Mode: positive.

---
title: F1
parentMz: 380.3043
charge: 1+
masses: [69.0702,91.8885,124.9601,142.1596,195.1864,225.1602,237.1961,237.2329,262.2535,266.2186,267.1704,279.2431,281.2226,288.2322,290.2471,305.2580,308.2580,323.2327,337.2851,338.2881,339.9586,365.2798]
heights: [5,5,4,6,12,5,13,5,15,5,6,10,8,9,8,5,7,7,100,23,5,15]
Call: Unknown. Eluted at 7.7 min.

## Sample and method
Species: Homo sapiens
Instrument: Q Exactive
Study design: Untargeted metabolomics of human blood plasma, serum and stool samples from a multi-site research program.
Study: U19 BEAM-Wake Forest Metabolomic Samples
Keywords: Serum, Plasma, Fecal
Accession: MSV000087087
